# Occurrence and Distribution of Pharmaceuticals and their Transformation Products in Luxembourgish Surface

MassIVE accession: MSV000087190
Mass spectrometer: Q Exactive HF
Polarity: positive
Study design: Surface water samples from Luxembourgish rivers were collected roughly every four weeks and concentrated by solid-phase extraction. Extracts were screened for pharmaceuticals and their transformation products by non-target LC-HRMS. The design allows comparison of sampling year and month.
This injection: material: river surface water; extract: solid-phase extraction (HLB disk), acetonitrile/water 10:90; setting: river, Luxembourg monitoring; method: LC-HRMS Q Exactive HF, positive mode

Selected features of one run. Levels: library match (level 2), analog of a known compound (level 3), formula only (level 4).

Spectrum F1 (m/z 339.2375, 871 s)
57.0338 Th / 208
59.0494 Th / 3308 "C3H7O+"
85.0649 Th / 163
87.0443 Th / 445 "C4H7O2+"
89.0599 Th / 10000 "C4H9O2+"
101.0600 Th / 194
103.0755 Th / 751 "C5H11O2+"
107.0705 Th / 135
117.0913 Th / 269
147.1018 Th / 1066 "C7H15O3+"
204.0887 Th / 137
293.1550 Th / 139
321.1133 Th / 146
321.1509 Th / 173
Likely formula C16H34O7 ([M+H]+, ion C16H35O7+). Class: Organooxygen compounds. Estimated probability 0.91.

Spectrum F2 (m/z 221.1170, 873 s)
119.0858 Th / 1462 "C9H11+"
133.1014 Th / 1899 "C10H13+ (loss of C3H4O3)"
147.1170 Th / 1569 "C11H15+ (loss of C2H2O3)"
161.0599 Th / 1542 "C10H9O2+ (loss of C3H8O)"
161.0963 Th / 6733 "C11H13O+ (loss of C2H4O2)"
161.1327 Th / 2559
163.0754 Th / 1447 "C10H11O2+ (loss of C3H6O)"
175.0758 Th / 1975 "C11H11O2+ (loss of C2H6O)"
175.1119 Th / 2898 "C12H15O+ (loss of CH2O2)"
175.1485 Th / 1532
203.0705 Th / 4355
203.1070 Th / 4634 "C13H15O2+ (loss of H2O)"
203.1433 Th / 2390
221.1176 Th / 10000 "C13H17O3+ (precursor)"
Composition C13H17O3+; not identified further. Estimated probability 1.00.

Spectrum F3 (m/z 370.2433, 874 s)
59.0494 Th / 3191 "C3H7O+"
87.0442 Th / 572 "C4H7O2+"
89.0599 Th / 1707 "C4H9O2+"
103.0392 Th / 10000 "C4H7O3+"
103.0755 Th / 424 "C5H11O2+"
117.0547 Th / 1678 "C5H9O3+"
117.0913 Th / 529 "C6H13O2+"
131.0706 Th / 407 "C6H11O3+"
147.1018 Th / 535 "C7H15O3+"
317.1747 Th / 405
352.1183 Th / 433
352.1563 Th / 905
352.1897 Th / 427
370.2379 Th / 2229
Likely formula C16H32O8 ([M+NH4]+, ion C16H36NO8+). Class: Carboxylic acids and derivatives. Estimated probability 0.94.

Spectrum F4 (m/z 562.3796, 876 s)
59.0494 Th / 725 "C3H7O+"
73.0649 Th / 200
85.0649 Th / 173
87.0442 Th / 1793 "C4H7O2+"
89.0598 Th / 10000 "C4H9O2+"
103.0755 Th / 275
107.0704 Th / 165
117.0911 Th / 228
129.0911 Th / 179
131.0705 Th / 393
133.0860 Th / 4568 "C6H13O3+"
147.1017 Th / 180
175.0967 Th / 190
177.1123 Th / 666 "C8H17O4+"
Likely formula C25H52O12 ([M+NH4]+, ion C25H56NO12+). Class: Organooxygen compounds. Estimated probability 0.99.
Chance of each structure for C25H52O12 [M+NH4]+: CC(C)OCCOCCOCCOCCOCCOCCOCCOCCOCCOCCOCCO (0.06); CCOCCOCCOCCOCCOCCOCCOCCOCCOCCOCCOCCOC (0.05); CC(COCCOCCOCCOCCOCCO)OCC(C)OCC(C)OCCOCCOCCO (in silico) (0.04); not listed (0.85)

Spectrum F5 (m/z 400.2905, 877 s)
57.0338 Th / 321
59.0494 Th / 7842 "C3H7O+"
87.0442 Th / 664 "C4H7O2+"
89.0598 Th / 10000 "C4H9O2+"
101.0599 Th / 909 "C5H9O2+"
103.0755 Th / 5977 "C5H11O2+"
105.0913 Th / 204
107.0705 Th / 215
117.0911 Th / 713 "C6H13O2+"
133.0861 Th / 9346 "C6H13O3+"
147.1017 Th / 3169 "C7H15O3+"
161.1173 Th / 648 "C8H17O3+"
191.1278 Th / 834 "C9H19O4+"
205.1437 Th / 244
Likely formula C18H38O8 ([M+NH4]+, ion C18H42NO8+). Class: Organooxygen compounds. Estimated probability 0.99.

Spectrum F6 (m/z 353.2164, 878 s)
57.0338 Th / 217
59.0494 Th / 1371 "C3H7O+"
81.0700 Th / 194
89.0600 Th / 412 "C4H9O2+"
103.0391 Th / 10000 "C4H7O3+"
109.1014 Th / 236
117.0549 Th / 306
123.0808 Th / 199
135.0806 Th / 250
141.0912 Th / 737 "C8H13O2+"
145.1017 Th / 212
307.1704 Th / 229
335.1295 Th / 288
335.1655 Th / 295
Composition C16H33O8+; not identified further. Estimated probability 0.99.

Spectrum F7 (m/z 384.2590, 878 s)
59.0494 Th / 5771 "C3H7O+"
87.0442 Th / 3818 "C4H7O2+"
89.0598 Th / 10000 "C4H9O2+"
90.0632 Th / 1904
103.0755 Th / 2230 "C5H11O2+"
131.0704 Th / 2162 "C6H11O3+"
133.0861 Th / 4919 "C6H13O3+"
134.0894 Th / 1473
138.0551 Th / 7944
141.0912 Th / 2080 "C8H13O2+"
147.1017 Th / 1187 "C7H15O3+"
153.0786 Th / 2803 "C8H11NO2+•"
200.0379 Th / 5142
253.0796 Th / 3667
Composition C17H38NO8+; not identified further. Estimated probability 0.94.

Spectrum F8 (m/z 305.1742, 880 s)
159.1170 Th / 1263 "C12H15+"
161.0962 Th / 1583 "C11H13O+"
185.1327 Th / 1394 "C14H17+"
227.1432 Th / 2203 "C16H19O+ (loss of C2H6O3)"
241.1223 Th / 1314 "C16H17O2+ (loss of C2H8O2)"
241.1588 Th / 2197 "C17H21O+ (loss of CH2O2 + H2O)"
245.1173 Th / 1575 "C15H17O3+ (loss of C3H8O)"
245.1536 Th / 2659 "C16H21O2+ (loss of C2H4O2)"
259.1333 Th / 2285 "C16H19O3+ (loss of C2H6O)"
259.1691 Th / 3372 "C17H23O2+ (loss of CH2O2)"
269.1533 Th / 2046 "C18H21O2+ (loss of 2 H2O)"
287.1257 Th / 2506
287.1642 Th / 5893 "C18H23O3+ (loss of H2O)"
305.1745 Th / 10000 "C18H25O4+ (precursor)"
Composition C18H25O4+; not identified further. Estimated probability 1.00.

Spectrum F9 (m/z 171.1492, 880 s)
55.0545 Th / 164
72.0445 Th / 2094 "C3H6NO+ (loss of C6H13N)"
83.0856 Th / 579 "C6H11+ (loss of C3H8N2O)"
89.0710 Th / 4590 "C3H9N2O+ (loss of C6H10)"
100.1122 Th / 2238 "C6H14N+ (loss of C3H5NO)"
126.0914 Th / 1030 "C7H12NO+ (loss of C2H7N)"
128.0621 Th / 380
128.9866 Th / 167
129.0699 Th / 213
143.0022 Th / 165
143.0857 Th / 1244
156.0935 Th / 462
157.0180 Th / 1442
171.1493 Th / 10000 "C9H19N2O+ (precursor)"
Likely formula C9H18N2O ([M+H]+, ion C9H19N2O+). Estimated probability 0.98.
Chance of each structure for C9H18N2O [M+H]+: 3-Cyclohexyl-1,1-dimethylurea, CN(C)C(=O)NC1CCCCC1 (0.05); 1-Cyclohexyl-3-ethylurea, CCNC(=O)NC1CCCCC1 (0.05); not listed (0.90)

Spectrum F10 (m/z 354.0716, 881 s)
108.0445 Th / 176 "C6H6NO+"
110.0602 Th / 4827 "C6H8NO+"
126.0551 Th / 2773 "C6H8NO2+ (piece *c1[nH]ccc(=O)c1OC)"
138.0551 Th / 10000 "C7H8NO2+ (piece *Cc1[nH]ccc(=O)c1OC)"
139.0629 Th / 519
156.0656 Th / 2137
170.0271 Th / 6895 "C7H8NO2S+ (piece *SCc1[nH]ccc(=O)c1OC)"
170.0812 Th / 639
185.0522 Th / 2396
231.0398 Th / 220
306.0684 Th / 217 "C14H10F2N3O3+ (loss of CH4S)"
320.0840 Th / 592 "C15H12F2N3O3+ (loss of H2S)"
321.0919 Th / 1494 "C15H13F2N3O3+•"
354.0718 Th / 5669 "C15H14F2N3O3S+ (precursor)"
Neutral formula C15H13F2N3O3S ([M+H]+); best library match 4'-O-Demethyl pantoprazole sulfide, SMILES COc1c(CSc2nc3ccc(OC(F)F)cc3[nH]2)[nH]ccc1=O.

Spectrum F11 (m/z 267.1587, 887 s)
107.0856 Th / 2053 "C8H11+"
121.1013 Th / 2064 "C9H13+"
185.1325 Th / 1892 "C14H17+ (loss of CH6O4)"
189.0734 Th / 2423
203.0891 Th / 2986
203.1433 Th / 6295 "C14H19O+ (loss of CH2O2 + H2O)"
206.0605 Th / 4254
221.1538 Th / 3139 "C14H21O2+ (loss of CH2O2)"
225.1275 Th / 1999
231.1380 Th / 2876 "C15H19O2+ (loss of 2 H2O)"
249.0665 Th / 2348
249.0928 Th / 2577
249.1487 Th / 8359 "C15H21O3+ (loss of H2O)"
267.1580 Th / 10000 "C15H23O4+ (precursor)"
Composition C15H23O4+; not identified further. Estimated probability 1.00.

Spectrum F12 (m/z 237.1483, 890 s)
107.0856 Th / 1549 "C8H11+"
111.0807 Th / 1659 "C7H11O+"
121.1013 Th / 1272 "C9H13+"
135.0806 Th / 1688 "C9H11O+"
159.1171 Th / 1589 "C12H15+ (loss of C2H6O3)"
163.1120 Th / 1528 "C11H15O+ (loss of C3H6O2)"
173.1329 Th / 1580 "C13H17+ (loss of CH2O2 + H2O)"
177.1276 Th / 3259 "C12H17O+ (loss of C2H4O2)"
181.0862 Th / 3904 "C10H13O3+ (loss of C4H8)"
191.1070 Th / 1534
191.1433 Th / 2966 "C13H19O+ (loss of CH2O2)"
219.1025 Th / 1277
219.1381 Th / 3684 "C14H19O2+ (loss of H2O)"
237.1486 Th / 10000 "C14H21O3+ (precursor)"
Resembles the [M+H]+ spectrum of Terrecyclic Acid (C=C1C(=O)CC2C3CCC(C(=O)O)C12CC3(C)C, m/z 249.1485); the precursor differs by -C. (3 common, 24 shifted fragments) So [M+H]+ of C14H20O3. The link is tentative.

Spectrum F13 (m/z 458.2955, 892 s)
59.0494 Th / 2693 "C3H7O+"
87.0443 Th / 870 "C4H7O2+"
89.0599 Th / 2139 "C4H9O2+"
103.0391 Th / 10000 "C4H7O3+"
103.0755 Th / 909 "C5H11O2+"
117.0548 Th / 2227 "C5H9O3+"
117.0912 Th / 403 "C6H13O2+"
131.0705 Th / 462 "C6H11O3+"
133.0860 Th / 975 "C6H13O3+"
147.0655 Th / 639 "C6H11O4+"
147.1017 Th / 333
163.0967 Th / 697 "C7H15O4+"
207.0919 Th / 591
208.0950 Th / 617
Likely formula C20H40O10 ([M+NH4]+, ion C20H44NO10+). Class: Carboxylic acids and derivatives. Estimated probability 0.93.
Chance of each structure for C20H40O10 [M+NH4]+: CCOC(=O)CCOCCOCCOCCOCCOCCOCCOCCOC (0.24); COC(=O)COCCOCCOCCOCCOCCOCCOCCOC(C)C (0.14); not listed (0.62)

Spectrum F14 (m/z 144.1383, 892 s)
57.0701 Th / 302
60.0446 Th / 10000 "C2H6NO+ (loss of C6H12)"
74.0601 Th / 170
84.0445 Th / 121
84.0809 Th / 172
85.1013 Th / 919 "C6H13+ (loss of C2H5NO)"
88.0759 Th / 132
116.0623 Th / 170
129.0654 Th / 178
129.0702 Th / 396
144.1385 Th / 3215 "C8H18NO+ (precursor)"
Likely formula C8H17NO ([M+H]+, ion C8H18NO+). Estimated probability 0.98.
Chance of each structure for C8H17NO [M+H]+: N-hexylacetamide, CCCCCCNC(C)=O (0.10); not listed (0.90)

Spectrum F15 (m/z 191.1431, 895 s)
107.0857 Th / 775 "C8H11+ (loss of C5H8O)"
119.0857 Th / 810 "C9H11+ (loss of C4H8O)"
121.1013 Th / 803 "C9H13+ (loss of C4H6O)"
131.0857 Th / 1445 "C10H11+ (loss of C3H8O)"
133.1013 Th / 912 "C10H13+ (loss of C3H6O)"
135.0806 Th / 760 "C9H11O+ (loss of C4H8)"
145.1014 Th / 2100 "C11H13+ (loss of C2H6O)"
149.0963 Th / 847 "C10H13O+ (loss of C3H6)"
159.1171 Th / 3235 "C12H15+ (loss of CH4O)"
161.1326 Th / 9551 "C12H17+ (loss of CH2O)"
163.1119 Th / 1127 "C11H15O+ (loss of C2H4)"
173.0963 Th / 1270
173.1328 Th / 1088 "C13H17+ (loss of H2O)"
191.1432 Th / 10000 "C13H19O+ (precursor)"
Composition C13H19O+; not identified further. Estimated probability 1.00.

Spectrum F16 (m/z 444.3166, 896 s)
59.0494 Th / 1094 "C3H7O+"
87.0442 Th / 408 "C4H7O2+"
89.0598 Th / 10000 "C4H9O2+"
103.0755 Th / 366
107.0704 Th / 189
117.0911 Th / 280
129.0911 Th / 114
131.0705 Th / 365
133.0861 Th / 2700 "C6H13O3+"
147.1017 Th / 258
177.1123 Th / 1863 "C8H17O4+"
235.1541 Th / 155
Likely formula C20H42O9 ([M+NH4]+, ion C20H46NO9+). Class: Organooxygen compounds. Estimated probability 0.99.
Chance of each structure for C20H42O9 [M+NH4]+: CC(O)COC(C)COC(C)COC(C)COCCOCCOCCOCCO (in silico) (0.12); CC(CO)OCC(C)OCC(C)OCC(C)OCCOCCOCCOCCO (in silico) (0.09); not listed (0.79)

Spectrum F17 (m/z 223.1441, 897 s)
55.0545 Th / 159 "C4H7+"
83.0856 Th / 704 "C6H11+"
96.0444 Th / 300 "C5H6NO+"
98.0601 Th / 1735 "C5H8NO+"
126.0914 Th / 2181 "C7H12NO+ (loss of C5H7NO)"
136.0758 Th / 409 "C8H10NO+ (loss of C4H9NO)"
150.0915 Th / 610 "C9H12NO+ (loss of C3H7NO)"
163.1118 Th / 119 "C11H15O+ (loss of CH4N2O)"
177.1276 Th / 94
178.1227 Th / 660 "C11H16NO+ (loss of CH3NO)"
205.1225 Th / 114
205.1337 Th / 220 "C12H17N2O+ (loss of H2O)"
206.1176 Th / 146 "C12H16NO2+ (loss of NH3)"
223.1441 Th / 10000 "C12H19N2O2+ (precursor)"
Composition C12H19N2O2+; not identified further. Estimated probability 0.98.

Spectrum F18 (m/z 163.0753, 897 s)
79.0544 Th / 333 "C6H7+ (loss of C4H4O2)"
93.0701 Th / 848 "C7H9+ (loss of C3H2O2)"
107.0857 Th / 1474 "C8H11+ (loss of C2O2)"
117.0701 Th / 849 "C9H9+ (loss of CH2O2)"
119.0857 Th / 534 "C9H11+ (loss of CO2)"
121.0649 Th / 854 "C8H9O+ (loss of C2H2O)"
121.1013 Th / 1208
133.0285 Th / 700 "C8H5O2+ (loss of C2H6)"
135.0443 Th / 819 "C8H7O2+ (loss of C2H4)"
135.0806 Th / 1432 "C9H11O+ (loss of CO)"
135.1170 Th / 763
145.0650 Th / 7649 "C10H9O+ (loss of H2O)"
145.1013 Th / 1331
163.0756 Th / 10000 "C10H11O2+ (precursor)"
Composition C10H11O2+; not identified further. Estimated probability 1.00.

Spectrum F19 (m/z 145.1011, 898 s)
60.0446 Th / 172
61.0398 Th / 106
67.0545 Th / 66
74.0964 Th / 78
91.0544 Th / 555 "C7H7+ (loss of C4H6)"
103.0545 Th / 73
105.0700 Th / 1021 "C8H9+ (loss of C3H4)"
115.0544 Th / 900 "C9H7+ (loss of C2H6)"
116.0622 Th / 67
117.0700 Th / 3333 "C9H9+ (loss of C2H4)"
128.0621 Th / 69
130.0780 Th / 812 "C10H10+•"
143.0857 Th / 261
145.1013 Th / 10000 "C11H13+ (precursor)"
Composition C11H13+; not identified further. Estimated probability 1.00.

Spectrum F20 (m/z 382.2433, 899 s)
59.0494 Th / 4663 "C3H7O+"
77.0598 Th / 168
81.0700 Th / 104
89.0599 Th / 227
97.0650 Th / 250
115.0756 Th / 1323 "C6H11O2+"
117.0548 Th / 10000 "C5H9O3+"
117.0912 Th / 119
131.0706 Th / 140
135.0655 Th / 135
157.0862 Th / 117
175.0967 Th / 289
382.2380 Th / 161
Likely formula C17H32O8 ([M+NH4]+, ion C17H36NO8+). Estimated probability 0.93.

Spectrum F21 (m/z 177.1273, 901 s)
59.0494 Th / 906 "C3H7O+"
91.0544 Th / 410 "C7H7+ (loss of C5H10O)"
93.0701 Th / 427 "C7H9+ (loss of C5H8O)"
107.0857 Th / 612 "C8H11+ (loss of C4H6O)"
119.0857 Th / 425 "C9H11+ (loss of C3H6O)"
121.1013 Th / 651 "C9H13+ (loss of C3H4O)"
131.0857 Th / 1091 "C10H11+ (loss of C2H6O)"
133.1014 Th / 648 "C10H13+ (loss of C2H4O)"
135.0806 Th / 929 "C9H11O+ (loss of C3H6)"
135.1169 Th / 629 "C10H15+ (loss of C2H2O)"
149.0963 Th / 946 "C10H13O+ (loss of C2H4)"
159.0806 Th / 894
159.1170 Th / 2012 "C12H15+ (loss of H2O)"
177.1275 Th / 10000 "C12H17O+ (precursor)"
Composition C12H17O+; not identified further. Estimated probability 1.00.

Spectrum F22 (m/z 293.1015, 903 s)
161.0601 Th / 170
175.0757 Th / 3372 "C11H11O2+"
203.1070 Th / 346
215.1430 Th / 139
219.0654 Th / 10000 "C12H11O4+ (loss of C3H6O2)"
229.1227 Th / 164
233.0811 Th / 574 "C13H13O4+ (loss of C2H4O2)"
233.1541 Th / 181
247.0967 Th / 1357 "C14H15O4+ (loss of CH2O2)"
257.1532 Th / 151
275.0916 Th / 1472 "C15H15O5+ (loss of H2O)"
275.1251 Th / 193
275.1635 Th / 272
293.1017 Th / 347 "C15H17O6+ (precursor)"
Composition C15H17O6+; not identified further. Estimated probability 1.00.

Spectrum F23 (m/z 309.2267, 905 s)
57.0338 Th / 659 "C3H5O+"
59.0494 Th / 10000 "C3H7O+"
95.0857 Th / 196
99.0807 Th / 167
107.0859 Th / 161
117.0912 Th / 1313 "C6H13O2+"
123.0808 Th / 178
231.1382 Th / 202
245.1540 Th / 284
263.1649 Th / 177
273.1494 Th / 208
291.1043 Th / 215
291.1394 Th / 197
291.1582 Th / 519
Likely formula C15H32O6 ([M+H]+, ion C15H33O6+). Estimated probability 0.93.

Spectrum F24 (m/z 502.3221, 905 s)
59.0494 Th / 1143 "C3H7O+"
87.0442 Th / 756 "C4H7O2+"
89.0598 Th / 1610 "C4H9O2+"
103.0391 Th / 10000 "C4H7O3+"
103.0755 Th / 436 "C5H11O2+"
117.0547 Th / 400
121.0861 Th / 544 "C5H13O3+"
131.0703 Th / 651 "C6H11O3+"
133.0860 Th / 1193 "C6H13O3+"
141.0911 Th / 976 "C8H13O2+"
147.0653 Th / 1241 "C6H11O4+"
163.0968 Th / 312
207.1229 Th / 491 "C9H19O5+"
235.1176 Th / 280
Likely formula C22H44O11 ([M+NH4]+, ion C22H48NO11+). Estimated probability 0.99.
Chance of each structure for C22H44O11 [M+NH4]+: CC(C)(C)OC(=O)COCCOCCOCCOCCOCCOCCOCCOCCO (0.34); COCCOCCOCCOCCOCCOCCOCCOCCOCC(=O)OC(C)C (in silico) (0.06); not listed (0.60)

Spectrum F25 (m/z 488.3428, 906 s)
59.0494 Th / 1019 "C3H7O+"
85.0649 Th / 104
87.0442 Th / 853 "C4H7O2+"
89.0598 Th / 10000 "C4H9O2+"
103.0755 Th / 283
107.0704 Th / 130
117.0911 Th / 285
129.0911 Th / 131
131.0705 Th / 381
133.0860 Th / 8945 "C6H13O3+"
147.1018 Th / 119
175.0967 Th / 248
177.1123 Th / 655 "C8H17O4+"
221.1384 Th / 144
Likely formula C22H46O10 ([M+NH4]+, ion C22H50NO10+). Class: Organooxygen compounds. Estimated probability 0.96.
Chance of each structure for C22H46O10 [M+NH4]+: CCCOCCOCCOCCOCCOCCOCCOCCOCCOCCOC (0.28); COCCOCCOCCOCCOCCOCCOCCOCCOCCOC(C)C (0.11); not listed (0.61)

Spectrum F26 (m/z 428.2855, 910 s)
59.0494 Th / 2925 "C3H7O+"
73.0285 Th / 10000 "C3H5O2+"
87.0442 Th / 2125 "C4H7O2+"
89.0599 Th / 5303 "C4H9O2+"
99.0443 Th / 7109 "C5H7O2+"
101.0597 Th / 1388 "C5H9O2+"
103.0391 Th / 1053 "C4H7O3+"
113.0599 Th / 7788 "C6H9O2+"
117.0548 Th / 8350 "C5H9O3+"
127.0755 Th / 3831 "C7H11O2+"
131.0706 Th / 4402 "C6H11O3+"
133.0859 Th / 1655 "C6H13O3+"
161.0811 Th / 8647 "C7H13O4+"
219.1229 Th / 2229 "C10H19O5+"
Likely formula C19H38O9 ([M+NH4]+, ion C19H42NO9+). Estimated probability 0.98.
Chance of each structure for C19H38O9 [M+NH4]+: CC(C)(C)OC(=O)CCOCCOCCOCCOCCOCCOCCO (0.22); not listed (0.78)

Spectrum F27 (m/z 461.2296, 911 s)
84.0810 Th / 10000 "C5H10N+"
99.0442 Th / 773 "C5H7O2+"
164.1074 Th / 563 "C10H14NO+"
180.0813 Th / 128
182.1179 Th / 4424 "C10H16NO2+"
190.0652 Th / 110
192.1023 Th / 172
207.0921 Th / 1459 "C14H11N2+"
210.1128 Th / 629 "C11H16NO3+"
235.0981 Th / 3628 "C14H11N4+"
267.1241 Th / 160
305.1289 Th / 238
Composition C25H29N6O3+; not identified further. Class: Benzene and substituted derivatives. Estimated probability 0.96.

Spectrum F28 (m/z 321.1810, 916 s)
83.0857 Th / 1022 "C6H11+"
108.0809 Th / 2625 "C7H10N+"
126.0915 Th / 4062 "C7H12NO+"
136.0759 Th / 710 "C8H10NO+"
150.0916 Th / 6870 "C9H12NO+"
168.1021 Th / 10000 "C9H14NO2+"
178.0865 Th / 6289 "C10H12NO2+"
196.0971 Th / 2332 "C10H14NO3+"
233.1650 Th / 740 "C14H21N2O+ (loss of C3H4O3)"
261.1609 Th / 716 "C15H21N2O2+ (loss of C2H4O2)"
275.1761 Th / 2830 "C16H23N2O2+ (loss of CH2O2)"
285.1628 Th / 398
293.1865 Th / 549 "C16H25N2O3+ (loss of CO)"
303.1708 Th / 1058 "C17H23N2O3+ (loss of H2O)"
Likely formula C17H24N2O4 ([M+H]+, ion C17H25N2O4+). Estimated probability 0.90.

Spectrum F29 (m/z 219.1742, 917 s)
131.0857 Th / 371 "C10H11+ (loss of C5H12O)"
145.1013 Th / 518 "C11H13+ (loss of C4H10O)"
159.0806 Th / 787
159.1171 Th / 1131 "C12H15+ (loss of C3H8O)"
173.0964 Th / 478
173.1327 Th / 919 "C13H17+ (loss of C2H6O)"
177.1276 Th / 387 "C12H17O+ (loss of C3H6)"
187.0757 Th / 350
191.1432 Th / 359 "C13H19O+ (loss of C2H4)"
201.0914 Th / 745
201.1276 Th / 715
203.1435 Th / 671 "C14H19O+ (loss of CH4)"
205.0862 Th / 920
219.1745 Th / 10000 "C15H23O+ (precursor)"
Composition C15H23O+; not identified further. Estimated probability 1.00.

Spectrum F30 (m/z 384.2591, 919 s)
57.0338 Th / 765 "C3H5O+"
59.0494 Th / 10000 "C3H7O+"
89.0598 Th / 2327 "C4H9O2+"
103.0755 Th / 1392 "C5H11O2+"
117.0548 Th / 6616 "C5H9O3+"
117.0913 Th / 2012 "C6H13O2+"
131.0705 Th / 2905 "C6H11O3+"
133.0862 Th / 1151 "C6H13O3+"
155.1069 Th / 1266 "C9H15O2+"
285.1829 Th / 815
366.1374 Th / 927
366.1752 Th / 779
366.2085 Th / 803
384.2586 Th / 1017 "C17H38NO8+ (precursor)"
Likely formula C17H34O8 ([M+NH4]+, ion C17H38NO8+). Estimated probability 0.93.

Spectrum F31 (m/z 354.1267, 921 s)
59.0494 Th / 1769 "C3H7O+"
60.0527 Th / 413
84.0809 Th / 1146 "C5H10N+"
103.0755 Th / 941 "C5H11O2+"
104.0788 Th / 304
210.0375 Th / 699 "C13H8NS+"
221.1076 Th / 813 "C15H13N2+"
253.0796 Th / 7178 "C15H13N2S+"
264.1496 Th / 201
274.1438 Th / 657
279.0952 Th / 999 "C17H15N2S+ (loss of C2H5NO2)"
306.1599 Th / 837 "C19H20N3O+ (loss of OS)"
312.1162 Th / 320 "C17H18N3OS+ (loss of C2H2O)"
354.1272 Th / 10000 "C19H20N3O2S+ (precursor)"
Likely formula C19H19N3O2S ([M+H]+, ion C19H20N3O2S+). Class: Benzothiazepines. Estimated probability 0.97.
Chance of each structure for C19H19N3O2S [M+H]+: O=C(O)CN1CCN(C2=Nc3ccccc3Sc3ccccc32)CC1 (in silico) (0.22); not listed (0.78)

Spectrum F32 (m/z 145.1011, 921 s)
61.0398 Th / 79
89.9156 Th / 50
91.0545 Th / 381 "C7H7+ (loss of C4H6)"
103.0541 Th / 84 "C8H7+ (loss of C3H6)"
105.0700 Th / 1020 "C8H9+ (loss of C3H4)"
115.0544 Th / 504 "C9H7+ (loss of C2H6)"
117.0700 Th / 2083 "C9H9+ (loss of C2H4)"
128.0623 Th / 94
129.0702 Th / 86 "C10H9+ (loss of CH4)"
130.0779 Th / 797 "C10H10+•"
143.0858 Th / 297
145.1014 Th / 10000 "C11H13+ (precursor)"
Composition C11H13+; not identified further. Estimated probability 1.00.

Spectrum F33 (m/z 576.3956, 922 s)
59.0494 Th / 784 "C3H7O+"
73.0649 Th / 188
85.0649 Th / 156
87.0442 Th / 1689 "C4H7O2+"
89.0598 Th / 10000 "C4H9O2+"
103.0755 Th / 128
107.0704 Th / 164
117.0911 Th / 275
129.0910 Th / 155
131.0704 Th / 476 "C6H11O3+"
133.0860 Th / 5225 "C6H13O3+"
175.0967 Th / 195
177.1123 Th / 611 "C8H17O4+"
Likely formula C26H54O12 ([M+NH4]+, ion C26H58NO12+). Class: Organooxygen compounds. Estimated probability 0.96.
Chance of each structure for C26H54O12 [M+NH4]+: COCCOCCOCCOCCOCCOCCOCCOCCOCCOCCOCCOC(C)C (0.21); CCCOCCOCCOCCOCCOCCOCCOCCOCCOCCOCCOCCOC (0.09); CCCOCCOCCOCCOCC(COCCOCCOCCOC)OCCOCCOCCOC (0.04); not listed (0.66)
